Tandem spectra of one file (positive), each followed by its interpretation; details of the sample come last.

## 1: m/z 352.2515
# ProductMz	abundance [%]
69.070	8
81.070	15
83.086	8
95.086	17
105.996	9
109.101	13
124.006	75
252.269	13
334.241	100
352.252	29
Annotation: Likely formula C17H37NO4S ([M+H]+, ion C17H38NO4S+). Likely class: Organic sulfonic acids and derivatives. Observed at 237 s.
Ranked candidates for C17H37NO4S [M+H]+: Capnine, CC(C)CCCCCCCCCCCC(O)C(N)CS(=O)(=O)O: 0.30; CCCCCCCCCCCCCCC(O)C(N)CS(=O)(=O)O (in silico): 0.08; not listed: 0.62
Peak assignments: 69.070: C5H9+; 81.070: C6H9+; 83.086: C6H11+; 95.086: C7H11+; 105.996: C2H4NO2S+; 109.101: C8H13+; 124.006: C2H6NO3S+; 252.269: C17H34N+; 334.241: C17H36NO3S+; 352.252: precursor

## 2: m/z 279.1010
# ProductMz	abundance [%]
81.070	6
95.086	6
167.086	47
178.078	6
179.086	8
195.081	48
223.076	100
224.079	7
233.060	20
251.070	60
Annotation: Likely formula C18H14O3 ([M+H]+, ion C18H15O3+). Observed at 261 s.
Ranked candidates for C18H14O3 [M+H]+: 2-ethoxy-3-phenylnaphthalene-1,4-dione, CCOC1=C(c2ccccc2)C(=O)c2ccccc2C1=O: 0.34; 2-ethoxy-6-phenylnaphthalene-1,4-dione, CCOC1=CC(=O)c2cc(-c3ccccc3)ccc2C1=O: 0.12; 2-(4-ethoxyphenyl)naphthalene-1,4-dione, CCOc1ccc(C2=CC(=O)c3ccccc3C2=O)cc1: 0.05; 2-ethoxy-5-phenylnaphthalene-1,4-dione, CCOC1=CC(=O)c2c(cccc2-c2ccccc2)C1=O: 0.03; not listed: 0.46
Peak assignments: 81.070: C6H9+; 167.086: C13H11+; 179.086: C14H11+; 195.081: C14H11O+; 223.076: C15H11O2+; 233.060: C16H9O2+; 251.070: C16H11O3+

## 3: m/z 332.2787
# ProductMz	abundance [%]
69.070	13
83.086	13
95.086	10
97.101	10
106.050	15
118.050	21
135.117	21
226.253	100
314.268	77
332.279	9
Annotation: Ion formula probably C18H38NO4+. Observed at 231 s.
Peak assignments: 69.070: C5H9+; 83.086: C6H11+; 95.086: C7H11+; 97.101: C7H13+; 106.050: C3H8NO3+; 118.050: C4H8NO3+; 135.117: C10H15+; 226.253: C15H32N+; 314.268: C18H36NO3+; 332.279: precursor

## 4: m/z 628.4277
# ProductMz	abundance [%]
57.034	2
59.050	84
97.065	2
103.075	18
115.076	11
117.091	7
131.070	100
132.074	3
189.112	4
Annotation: Likely formula C30H58O12 ([M+NH4]+, ion C30H62NO12+). Observed at 228 s.
Peak assignments: 59.050: C3H7O+; 103.075: C5H11O2+; 115.076: C6H11O2+; 117.091: C6H13O2+; 131.070: C6H11O3+; 189.112: C9H17O4+

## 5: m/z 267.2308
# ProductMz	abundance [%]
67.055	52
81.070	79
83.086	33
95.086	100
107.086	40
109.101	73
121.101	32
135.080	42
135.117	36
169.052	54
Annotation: Ion formula C17H31O2+; adduct and structure open. Observed at 232 s.
Peak assignments: 67.055: C5H7+; 81.070: C6H9+; 83.086: C6H11+; 95.086: C7H11+; 107.086: C8H11+; 109.101: C8H13+; 121.101: C9H13+; 135.080: C9H11O+; 135.117: C10H15+

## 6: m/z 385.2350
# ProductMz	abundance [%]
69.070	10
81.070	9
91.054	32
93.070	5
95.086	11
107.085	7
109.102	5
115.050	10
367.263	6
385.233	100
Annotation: Likely formula C22H34O4 ([M+Na]+, ion C22H34NaO4+). Observed at 258 s.
Peak assignments: 69.070: C5H9+; 81.070: C6H9+; 91.054: C7H7+; 93.070: C7H9+; 95.086: C7H11+; 107.085: C8H11+; 109.102: C8H13+; 385.233: precursor

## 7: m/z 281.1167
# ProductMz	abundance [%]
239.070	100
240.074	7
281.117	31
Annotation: Ion formula C18H17O3+; adduct and structure open. Observed at 258 s.
Ranked candidates for C18H16O3 [M+H]+: ipriflavone, CC(C)Oc1ccc2c(=O)c(-c3ccccc3)coc2c1: 0.16; 7-hydroxy-3-phenyl-6-propan-2-ylchromen-4-one, CC(C)c1cc2c(=O)c(-c3ccccc3)coc2cc1O: 0.05; not listed: 0.79
Peak assignments: 239.070: C15H11O3+; 281.117: precursor

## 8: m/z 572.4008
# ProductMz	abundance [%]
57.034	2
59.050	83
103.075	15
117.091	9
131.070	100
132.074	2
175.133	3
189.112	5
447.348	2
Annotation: Likely formula C27H54O11 ([M+NH4]+, ion C27H58NO11+). Observed at 209 s.
Ranked candidates for C27H54O11 [M+NH4]+: CC(O)COC(C)COC(C)COC(C)COC(C)COC(C)COC(C)COC(C)COC(C)C(=O)O (in silico): 0.10; CC(O)COC(C)COC(C)COC(C)C(=O)OC(C)COC(C)COC(C)COC(C)COC(C)CO: 0.08; CC(O)COC(C)COC(C)COC(C)COC(C)COC(C)COC(C)COC(C)COCCC(=O)O: 0.07; not listed: 0.75
Peak assignments: 59.050: C3H7O+; 103.075: C5H11O2+; 117.091: C6H13O2+; 131.070: C6H11O3+; 189.112: C9H17O4+

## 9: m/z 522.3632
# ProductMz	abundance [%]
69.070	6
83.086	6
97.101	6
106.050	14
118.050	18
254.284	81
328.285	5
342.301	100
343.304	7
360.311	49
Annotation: Likely formula C26H51NO9 ([M+H]+, ion C26H52NO9+). Observed at 259 s.
Peak assignments: 69.070: C5H9+; 83.086: C6H11+; 97.101: C7H13+; 106.050: C3H8NO3+; 118.050: C4H8NO3+; 254.284: C17H36N+; 328.285: C19H38NO3+; 342.301: C20H40NO3+; 360.311: C20H42NO4+

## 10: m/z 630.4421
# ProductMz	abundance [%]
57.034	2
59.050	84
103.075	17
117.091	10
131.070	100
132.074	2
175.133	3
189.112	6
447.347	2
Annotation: Likely formula C30H60O12 ([M+NH4]+, ion C30H64NO12+). Observed at 221 s.
Ranked candidates for C30H60O12 [M+NH4]+: CC(O)COC(C)COC(C)COC(C)COC(C)COC(C)COC(C)COC(C)COC(C)COC(C)C(=O)O (in silico): 0.11; CC(O)COC(C)COC(C)COC(C)COC(C)COC(C)COC(C)COC(C)COC(C)COCCC(=O)O: 0.04; not listed: 0.85
Peak assignments: 59.050: C3H7O+; 103.075: C5H11O2+; 117.091: C6H13O2+; 131.070: C6H11O3+; 189.112: C9H17O4+

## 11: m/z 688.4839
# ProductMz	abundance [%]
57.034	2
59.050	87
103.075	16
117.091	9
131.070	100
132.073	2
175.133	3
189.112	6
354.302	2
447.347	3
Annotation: Likely formula C33H66O13 ([M+NH4]+, ion C33H70NO13+). Likely class: Organooxygen compounds. Observed at 234 s.
Ranked candidates for C33H66O13 [M+NH4]+: CC(O)COC(C)COC(C)COC(C)COC(C)COC(C)COC(C)COC(C)COC(C)COC(C)COC(C)C(=O)O (in silico): 0.10; CC(O)COC(C)COC(C)COC(C)COC(C)COC(C)COC(C)COC(C)COC(C)COC(C)COCCC(=O)O: 0.08; not listed: 0.82
Peak assignments: 59.050: C3H7O+; 103.075: C5H11O2+; 117.091: C6H13O2+; 131.070: C6H11O3+; 189.112: C9H17O4+

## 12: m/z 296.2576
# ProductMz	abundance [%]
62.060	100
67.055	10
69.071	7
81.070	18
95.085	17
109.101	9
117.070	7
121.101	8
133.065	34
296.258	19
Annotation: Lipid: NAE 16:2 (C18H33NO2, [M+H]+). Observed at 212 s.
Peak assignments: 62.060: C2H8NO+; 67.055: C5H7+; 69.071: C5H9+; 81.070: C6H9+; 95.085: C7H11+; 109.101: C8H13+; 117.070: C9H9+; 121.101: C9H13+; 133.065: C9H9O+; 296.258: precursor

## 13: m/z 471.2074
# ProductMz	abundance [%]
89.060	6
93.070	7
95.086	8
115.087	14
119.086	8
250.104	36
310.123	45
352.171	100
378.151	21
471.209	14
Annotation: Likely formula C29H27FN2O3 ([M+H]+, ion C29H28FN2O3+). Observed at 253 s.
Ranked candidates for C29H27FN2O3 [M+H]+: CC(C)c1c(C(=O)Nc2ccccc2)c(-c2ccccc2)c(-c2ccc(F)cc2)n1CCC(=O)O (in silico): 0.16; not listed: 0.84
Peak assignments: 93.070: C7H9+; 95.086: C7H11+; 115.087: C5H11N2O+; 119.086: C9H11+; 250.104: C17H13FN+; 471.209: precursor

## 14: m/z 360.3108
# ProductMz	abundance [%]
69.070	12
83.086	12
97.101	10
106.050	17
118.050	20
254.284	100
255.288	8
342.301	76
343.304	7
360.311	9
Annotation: Ion formula C20H42NO4+; adduct and structure open. May be an in-source fragment of scan 9. Observed at 255 s.
Peak assignments: 69.070: C5H9+; 83.086: C6H11+; 97.101: C7H13+; 106.050: C3H8NO3+; 118.050: C4H8NO3+; 254.284: C17H36N+; 342.301: C20H40NO3+; 360.311: precursor

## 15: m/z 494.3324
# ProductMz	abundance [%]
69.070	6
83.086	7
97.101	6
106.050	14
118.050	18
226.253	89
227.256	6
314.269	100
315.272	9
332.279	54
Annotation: Likely formula C24H47NO9 ([M+H]+, ion C24H48NO9+). Observed at 229 s.
Peak assignments: 69.070: C5H9+; 83.086: C6H11+; 97.101: C7H13+; 106.050: C3H8NO3+; 118.050: C4H8NO3+; 226.253: C15H32N+; 314.269: C18H36NO3+; 332.279: C18H38NO4+

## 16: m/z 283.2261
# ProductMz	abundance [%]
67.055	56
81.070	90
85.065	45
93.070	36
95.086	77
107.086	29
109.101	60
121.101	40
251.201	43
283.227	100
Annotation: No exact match. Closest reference: FA 18:3;O ([M+H]+ 295.2268), shifted by -12.0000 (-C). (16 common, 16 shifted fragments) Ion C17H31O3+, neutral C17H30O3. The formula is firmer than the structure. Observed at 259 s.
Peak assignments: 67.055: C5H7+; 81.070: C6H9+; 85.065: C5H9O+; 93.070: C7H9+; 95.086: C7H11+; 107.086: C8H11+; 109.101: C8H13+; 121.101: C9H13+; 283.227: precursor

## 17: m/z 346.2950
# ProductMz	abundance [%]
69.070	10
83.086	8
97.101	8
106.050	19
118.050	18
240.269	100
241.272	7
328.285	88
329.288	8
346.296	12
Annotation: Likely formula C19H39NO4 ([M+H]+, ion C19H40NO4+). Observed at 241 s.
Peak assignments: 69.070: C5H9+; 83.086: C6H11+; 97.101: C7H13+; 106.050: C3H8NO3+; 118.050: C4H8NO3+; 240.269: C16H34N+; 328.285: C19H38NO3+; 346.296: precursor

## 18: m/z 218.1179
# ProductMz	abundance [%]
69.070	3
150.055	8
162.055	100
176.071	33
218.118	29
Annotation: Ion formula C13H16NO2+; adduct and structure open. Observed at 245 s.
Peak assignments: 150.055: C8H8NO2+; 162.055: C9H8NO2+; 176.071: C10H10NO2+; 218.118: precursor

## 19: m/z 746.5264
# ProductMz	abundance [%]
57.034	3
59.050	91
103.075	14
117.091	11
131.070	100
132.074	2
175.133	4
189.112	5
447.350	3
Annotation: Likely formula C36H72O14 ([M+NH4]+, ion C36H76NO14+). Likely class: Organooxygen compounds. Observed at 244 s.
Ranked candidates for C36H72O14 [M+NH4]+: CC(O)COC(C)COC(C)COC(C)COC(C)COC(C)COC(C)COC(C)COC(C)COC(C)COC(C)COCCC(=O)O: 0.16; not listed: 0.84
Peak assignments: 59.050: C3H7O+; 103.075: C5H11O2+; 117.091: C6H13O2+; 131.070: C6H11O3+; 189.112: C9H17O4+

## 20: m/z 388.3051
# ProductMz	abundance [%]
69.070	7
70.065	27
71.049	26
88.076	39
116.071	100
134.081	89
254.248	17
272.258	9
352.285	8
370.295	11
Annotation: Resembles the [M+H]+ spectrum of 3-hydroxyhexadecanoyl glutamic acid (CCCCCCCCCCCCCC(O)CC(=O)NC(CCC(=O)O)C(=O)O, m/z 402.2850); the precursor differs by +H2 -O. 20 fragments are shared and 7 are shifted. Formula C21H41NO5, [M+H]+. Most simply a carbonyl reduced to CH2, position undetermined. Treat the relationship as a lead only. Observed at 258 s.
Peak assignments: 69.070: C5H9+; 70.065: C4H8N+; 71.049: C4H7O+; 88.076: C4H10NO+; 116.071: C5H10NO2+; 134.081: C5H12NO3+; 254.248: C16H32NO+; 352.285: C21H38NO3+; 370.295: C21H40NO4+

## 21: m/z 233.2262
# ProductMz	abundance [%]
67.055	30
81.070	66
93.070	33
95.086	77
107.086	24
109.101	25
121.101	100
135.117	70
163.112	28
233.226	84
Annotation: Ion formula C17H29+; adduct and structure open. Observed at 260 s.
Ranked candidates for C17H30O [M+H-H2O]+: heptadeca-7,9,12-trien-6-ol, CCCCC=CCC=CC=CC(O)CCCCC: 0.11; C=CCCCCCC(O)C=CC=CCCCCC (in silico): 0.04; not listed: 0.85
Peak assignments: 67.055: C5H7+; 81.070: C6H9+; 93.070: C7H9+; 95.086: C7H11+; 107.086: C8H11+; 109.101: C8H13+; 121.101: C9H13+; 135.117: C10H15+; 233.226: precursor

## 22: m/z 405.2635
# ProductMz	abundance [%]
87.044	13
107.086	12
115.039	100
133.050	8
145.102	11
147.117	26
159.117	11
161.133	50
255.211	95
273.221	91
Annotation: Likely formula C24H36O5 ([M+H]+, ion C24H37O5+). Likely class: Steroids and steroid derivatives. Observed at 218 s.
Peak assignments: 87.044: C4H7O2+; 107.086: C8H11+; 115.039: C5H7O3+; 133.050: C5H9O4+; 145.102: C11H13+; 147.117: C11H15+; 159.117: C12H15+; 161.133: C12H17+; 255.211: C19H27+; 273.221: C19H29O+

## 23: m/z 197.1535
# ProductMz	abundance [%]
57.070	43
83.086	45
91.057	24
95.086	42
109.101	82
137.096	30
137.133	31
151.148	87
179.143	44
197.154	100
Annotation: Likely formula C12H20O2 ([M+H]+, ion C12H21O2+). Observed at 249 s.
Peak assignments: 57.070: C4H9+; 83.086: C6H11+; 95.086: C7H11+; 109.101: C8H13+; 137.096: C9H13O+; 137.133: C10H17+; 151.148: C11H19+; 179.143: C12H19O+; 197.154: precursor

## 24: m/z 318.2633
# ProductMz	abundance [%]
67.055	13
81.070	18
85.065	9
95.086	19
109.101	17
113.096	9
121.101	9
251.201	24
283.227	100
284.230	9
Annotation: Likely formula C17H32O4 ([M+NH4]+, ion C17H36NO4+). Observed at 259 s.
Peak assignments: 67.055: C5H7+; 81.070: C6H9+; 85.065: C5H9O+; 95.086: C7H11+; 109.101: C8H13+; 113.096: C7H13O+; 121.101: C9H13+; 251.201: C16H27O2+; 283.227: C17H31O3+

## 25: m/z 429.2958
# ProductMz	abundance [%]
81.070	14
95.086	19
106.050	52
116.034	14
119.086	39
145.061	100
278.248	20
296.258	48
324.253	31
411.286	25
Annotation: Likely formula C22H40N2O6 ([M+H]+, ion C22H41N2O6+). Observed at 247 s.
Peak assignments: 81.070: C6H9+; 95.086: C7H11+; 106.050: C3H8NO3+; 116.034: C4H6NO3+; 119.086: C9H11+; 145.061: C5H9N2O3+; 278.248: C18H32NO+; 296.258: C18H34NO2+; 324.253: C19H34NO3+; 411.286: C22H39N2O5+

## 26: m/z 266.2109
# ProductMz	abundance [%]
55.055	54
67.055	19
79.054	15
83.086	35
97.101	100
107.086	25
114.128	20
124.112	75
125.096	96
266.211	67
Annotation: Ion formula C16H28NO2+; adduct and structure open. Observed at 243 s.
Peak assignments: 55.055: C4H7+; 67.055: C5H7+; 79.054: C6H7+; 83.086: C6H11+; 97.101: C7H13+; 107.086: C8H11+; 114.128: C7H16N+; 124.112: C8H14N+; 125.096: C8H13O+; 266.211: precursor

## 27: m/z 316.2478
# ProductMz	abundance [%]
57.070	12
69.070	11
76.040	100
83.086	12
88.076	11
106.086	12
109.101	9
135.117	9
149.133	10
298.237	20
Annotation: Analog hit: 3-hydroxylauroyl glycine | CCCCCCCCCC(O)CC(=O)NCC(=O)O | [M+H]+ | delta +42.0470 | +C3H6. 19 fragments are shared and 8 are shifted. Ion C17H34NO4+, neutral C17H33NO4. Suggests C3H6 more (longer chain). Observed at 252 s.
Peak assignments: 57.070: C4H9+; 69.070: C5H9+; 76.040: C2H6NO2+; 83.086: C6H11+; 88.076: C4H10NO+; 106.086: C4H12NO2+; 109.101: C8H13+; 135.117: C10H15+; 149.133: C11H17+; 298.237: C17H32NO3+

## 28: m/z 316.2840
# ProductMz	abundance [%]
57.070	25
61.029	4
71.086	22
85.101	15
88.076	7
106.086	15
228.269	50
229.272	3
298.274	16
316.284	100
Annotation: Ion formula C18H38NO3+; adduct and structure open. Observed at 249 s.
Peak assignments: 57.070: C4H9+; 61.029: C2H5O2+; 71.086: C5H11+; 85.101: C6H13+; 88.076: C4H10NO+; 106.086: C4H12NO2+; 228.269: C15H34N+; 298.274: C18H36NO2+; 316.284: precursor

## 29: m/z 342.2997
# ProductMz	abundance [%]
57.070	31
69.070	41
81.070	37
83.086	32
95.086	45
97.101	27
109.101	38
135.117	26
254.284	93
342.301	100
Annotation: Ion formula C20H40NO3+; adduct and structure open. Observed at 259 s.
Peak assignments: 57.070: C4H9+; 69.070: C5H9+; 81.070: C6H9+; 83.086: C6H11+; 95.086: C7H11+; 97.101: C7H13+; 109.101: C8H13+; 135.117: C10H15+; 254.284: C17H36N+; 342.301: precursor

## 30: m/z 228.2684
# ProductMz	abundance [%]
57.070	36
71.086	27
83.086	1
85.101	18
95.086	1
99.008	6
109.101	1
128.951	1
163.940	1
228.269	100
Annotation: Ion formula C15H34N+; adduct and structure open. Likely class: Organonitrogen compounds. Observed at 255 s.
Peak assignments: 57.070: C4H9+; 71.086: C5H11+; 85.101: C6H13+; 228.269: precursor

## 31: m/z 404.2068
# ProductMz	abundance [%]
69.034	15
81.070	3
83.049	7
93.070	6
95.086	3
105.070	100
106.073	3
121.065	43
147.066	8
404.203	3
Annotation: Likely formula C22H26O6 ([M+NH4]+, ion C22H30NO6+). Observed at 213 s.
Ranked candidates for C22H26O6 [M+NH4]+: Cc1ccc(C2OC3COC(c4ccc(C)cc4)OC3C(C(O)CO)O2)cc1: 0.47; Cc1ccc(C2OCC(C(O)C(O)C3COC(c4ccc(C)cc4)O3)O2)cc1: 0.09; Cc1ccccc1C1OC2COC(c3ccccc3C)OC2C(C(O)CO)O1: 0.04; Cc1ccc(C2OCC(C3OC(c4ccc(C)cc4)OC3C(O)CO)O2)cc1: 0.03; not listed: 0.37
Peak assignments: 69.034: C4H5O+; 83.049: C5H7O+; 93.070: C7H9+; 105.070: C8H9+; 121.065: C8H9O+; 147.066: C6H11O4+; 404.203: precursor

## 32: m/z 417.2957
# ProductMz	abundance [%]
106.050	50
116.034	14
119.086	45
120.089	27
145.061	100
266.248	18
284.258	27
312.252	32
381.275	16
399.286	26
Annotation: Likely formula C21H40N2O6 ([M+H]+, ion C21H41N2O6+). Observed at 248 s.
Ranked candidates for C21H40N2O6 [M+H]+: CCCCCCCCCCCCCC(O)CC(=O)NCC(=O)NC(CO)C(=O)O (in silico): 0.21; CC(C)CCCCCCCCCCC(O)CC(=O)NCC(=O)NC(CO)C(=O)O (in silico): 0.03; not listed: 0.76
Peak assignments: 106.050: C3H8NO3+; 116.034: C4H6NO3+; 119.086: C9H11+; 145.061: C5H9N2O3+; 266.248: C17H32NO+; 284.258: C17H34NO2+; 312.252: C18H34NO3+; 381.275: C21H37N2O4+; 399.286: C21H39N2O5+

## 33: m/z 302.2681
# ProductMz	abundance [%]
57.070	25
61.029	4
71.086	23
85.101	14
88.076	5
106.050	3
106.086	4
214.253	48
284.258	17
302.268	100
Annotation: Likely formula C17H35NO3 ([M+H]+, ion C17H36NO3+). Observed at 240 s.
Ranked candidates for C17H35NO3 [M+H]+: 2,3-dihydroxy-N-tetradecylpropanamide, CCCCCCCCCCCCCCNC(=O)C(O)CO: 0.18; not listed: 0.82
Peak assignments: 57.070: C4H9+; 61.029: C2H5O2+; 71.086: C5H11+; 85.101: C6H13+; 88.076: C4H10NO+; 106.050: C3H8NO3+; 106.086: C4H12NO2+; 214.253: C14H32N+; 284.258: C17H34NO2+; 302.268: precursor

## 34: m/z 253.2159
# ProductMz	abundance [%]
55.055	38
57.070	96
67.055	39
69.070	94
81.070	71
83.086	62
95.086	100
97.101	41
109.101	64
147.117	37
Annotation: Level 3: related to FA 18:1, with -C2H6 (-30.0470 Da). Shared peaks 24, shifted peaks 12. Formula C16H28O2, [M+H]+. Treat the relationship as a lead only. Observed at 219 s.
Peak assignments: 55.055: C4H7+; 57.070: C4H9+; 67.055: C5H7+; 69.070: C5H9+; 81.070: C6H9+; 83.086: C6H11+; 95.086: C7H11+; 97.101: C7H13+; 109.101: C8H13+

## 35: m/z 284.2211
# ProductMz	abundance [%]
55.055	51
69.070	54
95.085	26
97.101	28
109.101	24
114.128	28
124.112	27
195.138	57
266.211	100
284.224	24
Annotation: Ion formula C16H30NO3+; adduct and structure open. Observed at 251 s.
Peak assignments: 55.055: C4H7+; 69.070: C5H9+; 95.085: C7H11+; 97.101: C7H13+; 109.101: C8H13+; 114.128: C7H16N+; 124.112: C8H14N+; 195.138: C12H19O2+; 266.211: C16H28NO2+; 284.224: precursor

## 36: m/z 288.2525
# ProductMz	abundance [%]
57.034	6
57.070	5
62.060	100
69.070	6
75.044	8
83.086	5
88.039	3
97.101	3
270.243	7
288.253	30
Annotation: Likely formula C16H33NO3 ([M+H]+, ion C16H34NO3+). Observed at 250 s.
Ranked candidates for C16H33NO3 [M+H]+: 3-hydroxy-N-(2-hydroxyethyl)tetradecanamide, CCCCCCCCCCCC(O)CC(=O)NCCO (in silico): 0.17; not listed: 0.83
Peak assignments: 57.034: C3H5O+; 57.070: C4H9+; 62.060: C2H8NO+; 69.070: C5H9+; 75.044: C3H7O2+; 83.086: C6H11+; 270.243: C16H32NO2+; 288.253: precursor

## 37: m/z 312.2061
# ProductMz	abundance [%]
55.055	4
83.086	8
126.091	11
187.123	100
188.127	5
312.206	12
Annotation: Ion formula C19H26N3O+; adduct and structure open. Observed at 213 s.
Peak assignments: 83.086: C6H11+; 126.091: C7H12NO+; 187.123: C12H15N2+; 312.206: precursor

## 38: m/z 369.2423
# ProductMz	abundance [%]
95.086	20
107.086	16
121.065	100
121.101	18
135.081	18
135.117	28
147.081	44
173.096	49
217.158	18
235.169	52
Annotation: Ion formula C24H33O3+; adduct and structure open. Observed at 244 s.
Ranked candidates: 3-Oxochola-1,4,6-trien-24-oic acid, CC(CCC(=O)O)C1CCC2C3C=CC4=CC(=O)C=CC4(C)C3CCC12C as [M+H]+: 0.13; 7alpha-Hydroxy-3-oxochola-1,4-dien-24-oic Acid, CC(CCC(=O)O)C1CCC2C3C(O)CC4=CC(=O)C=CC4(C)C3CCC12C as [M+H-H2O]+: 0.12; not listed: 0.75
Peak assignments: 95.086: C7H11+; 107.086: C8H11+; 121.065: C8H9O+; 121.101: C9H13+; 135.081: C9H11O+; 135.117: C10H15+; 147.081: C10H11O+; 173.096: C12H13O+; 217.158: C15H21O+; 235.169: C15H23O2+

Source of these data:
Source given for the study: environmental samples
Acquired on: Q Exactive
Preparation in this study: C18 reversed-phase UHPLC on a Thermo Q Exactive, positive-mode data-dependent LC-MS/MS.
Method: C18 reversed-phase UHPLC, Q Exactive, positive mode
Project: EMP 500 Metabolomics
Accession: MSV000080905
